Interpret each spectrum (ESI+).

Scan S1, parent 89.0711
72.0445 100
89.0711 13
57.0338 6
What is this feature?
Ion C3H9N2O+, likely [M+H]+ of C3H8N2O; structure open. tR 12.8 min.
Chance of each structure for C3H8N2O [M+H]+: 1,1-Dimethylurea, CN(C)C(N)=O: 0.10; beta-alaninamide, NCCC(N)=O: 0.10; Propionohydrazide, CCC(=O)NN: 0.04; other: 0.76

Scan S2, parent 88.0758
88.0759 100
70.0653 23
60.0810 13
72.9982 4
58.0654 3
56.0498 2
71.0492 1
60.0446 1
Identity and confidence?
Fragments: 70.0653 C4H8N+, 60.0810 C3H10N+, 58.0654 C3H8N+, 56.0498 C3H6N+. Ion C4H10NO+, likely [M+H]+ of C4H9NO; structure open. tR 12.8 min.
Chance of each structure for C4H9NO [M+H]+: 2-methylazetidin-2-ol, CC1(O)CCN1: 0.04; 3-aminobut-3-en-2-ol, C=C(N)C(C)O: 0.04; 1-imino-2-methylpropan-2-ol, CC(C)(O)C=N: 0.03; other: 0.89

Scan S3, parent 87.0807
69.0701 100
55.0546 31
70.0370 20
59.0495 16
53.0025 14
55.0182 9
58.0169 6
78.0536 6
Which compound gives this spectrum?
Assigned ions: 69.0701 C5H9+, 55.0546 C4H7+. Ion C5H11O+, likely [M+H]+ of C5H10O; structure open. tR 12.9 min.
Chance of each structure for C5H10O [M+H]+: Pentanal, CCCCC=O: 0.37; Isovaleraldehyde, CC(C)CC=O: 0.07; 2-methylbutanal, CCC(C)C=O: 0.06; 2-methyl-3-buten-2-ol, C=CC(C)(C)O: 0.05; other: 0.45

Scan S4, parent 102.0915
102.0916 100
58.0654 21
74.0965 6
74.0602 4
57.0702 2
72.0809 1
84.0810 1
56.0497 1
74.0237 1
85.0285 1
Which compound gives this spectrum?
Fragments: 84.0810 C5H10N+, 74.0965 C4H12N+, 74.0602 C3H8NO+, 72.0809 C4H10N+, 58.0654 C3H8N+, 57.0702 C4H9+. Ion formula C5H12NO+; adduct and structure open. tR 12.9 min.

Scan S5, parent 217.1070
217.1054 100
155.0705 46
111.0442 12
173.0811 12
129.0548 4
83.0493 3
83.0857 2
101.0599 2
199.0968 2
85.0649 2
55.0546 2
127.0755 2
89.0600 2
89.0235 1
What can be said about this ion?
Unknown. tR 12.9 min.

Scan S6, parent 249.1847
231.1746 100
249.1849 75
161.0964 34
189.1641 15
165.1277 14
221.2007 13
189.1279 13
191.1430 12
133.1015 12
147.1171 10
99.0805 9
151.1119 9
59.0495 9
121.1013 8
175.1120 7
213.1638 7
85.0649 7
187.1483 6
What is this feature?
Main product ions: 231.1746 C16H23O+, 191.1430 C13H19O+, 189.1641 C14H21+, 189.1279 C13H17O+, 165.1277 C11H17O+, 161.0964 C11H13O+. Ion C16H25O2+, likely [M+H]+ of C16H24O2; structure open. tR 12.9 min.

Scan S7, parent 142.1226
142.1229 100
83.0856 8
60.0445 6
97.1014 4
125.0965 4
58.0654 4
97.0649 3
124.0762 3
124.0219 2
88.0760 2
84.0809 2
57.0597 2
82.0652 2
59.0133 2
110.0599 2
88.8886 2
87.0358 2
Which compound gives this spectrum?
Peaks explained: 83.0856 C6H11+, 60.0445 C2H6NO+. Ion formula C8H16NO+; adduct and structure open. tR 13.0 min.
Chance of each structure for C8H15NO [M+H]+: N-Cyclohexylacetamide, CC(=O)NC1CCCCC1: 0.13; 5-amino-2,4-dimethylhex-3-enal, CC(=CC(C)C=O)C(C)N: 0.04; other: 0.83

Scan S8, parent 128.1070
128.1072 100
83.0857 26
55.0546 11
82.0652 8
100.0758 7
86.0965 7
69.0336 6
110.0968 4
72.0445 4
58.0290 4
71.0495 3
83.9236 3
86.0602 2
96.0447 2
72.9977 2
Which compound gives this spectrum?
Main product ions: 83.0857 C6H11+, 55.0546 C4H7+. Ion formula C7H14NO+; adduct and structure open. tR 13.0 min.

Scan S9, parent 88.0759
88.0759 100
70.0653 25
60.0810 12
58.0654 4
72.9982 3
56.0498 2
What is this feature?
Assigned ions: 70.0653 C4H8N+, 60.0810 C3H10N+, 58.0654 C3H8N+, 56.0498 C3H6N+. Ion formula C4H10NO+; adduct and structure open. tR 13.0 min.

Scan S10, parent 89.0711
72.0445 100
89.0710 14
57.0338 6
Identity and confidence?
Ion C3H9N2O+, likely [M+H]+ of C3H8N2O; structure open. tR 13.1 min.
Chance of each structure for C3H8N2O [M+H]+: 1,1-Dimethylurea, CN(C)C(N)=O: 0.10; beta-alaninamide, NCCC(N)=O: 0.10; Propionohydrazide, CCC(=O)NN: 0.04; other: 0.76

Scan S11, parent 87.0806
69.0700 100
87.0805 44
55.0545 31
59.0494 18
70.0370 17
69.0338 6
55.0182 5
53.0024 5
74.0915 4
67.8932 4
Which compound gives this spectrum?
Ion C5H11O+, likely [M+H]+ of C5H10O; structure open. Likely class: Organooxygen compounds. tR 13.1 min.
Chance of each structure for C5H10O [M+H]+: Pentanal, CCCCC=O: 0.37; Isovaleraldehyde, CC(C)CC=O: 0.07; 2-methylbutanal, CCC(C)C=O: 0.06; 2-methyl-3-buten-2-ol, C=CC(C)(C)O: 0.05; other: 0.45

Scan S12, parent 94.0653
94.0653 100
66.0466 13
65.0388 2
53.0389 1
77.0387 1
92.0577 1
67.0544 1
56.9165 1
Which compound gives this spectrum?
Peaks explained: 77.0387 C6H5+, 67.0544 C5H7+, 65.0388 C5H5+, 53.0389 C4H5+. Ion formula C6H8N+; adduct and structure open. Likely class: Benzene and substituted derivatives. tR 13.1 min.

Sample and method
MS platform: Q Exactive HF
Preparation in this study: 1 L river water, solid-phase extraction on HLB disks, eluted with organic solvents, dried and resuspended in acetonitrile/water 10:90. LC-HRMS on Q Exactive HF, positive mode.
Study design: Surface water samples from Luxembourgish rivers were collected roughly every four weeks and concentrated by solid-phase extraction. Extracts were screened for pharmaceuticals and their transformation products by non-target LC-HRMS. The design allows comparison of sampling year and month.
Sample: method: LC-HRMS Q Exactive HF, positive mode; setting: river, Luxembourg monitoring; extract: solid-phase extraction (HLB disk), acetonitrile/water 10:90; material: river surface water
Title: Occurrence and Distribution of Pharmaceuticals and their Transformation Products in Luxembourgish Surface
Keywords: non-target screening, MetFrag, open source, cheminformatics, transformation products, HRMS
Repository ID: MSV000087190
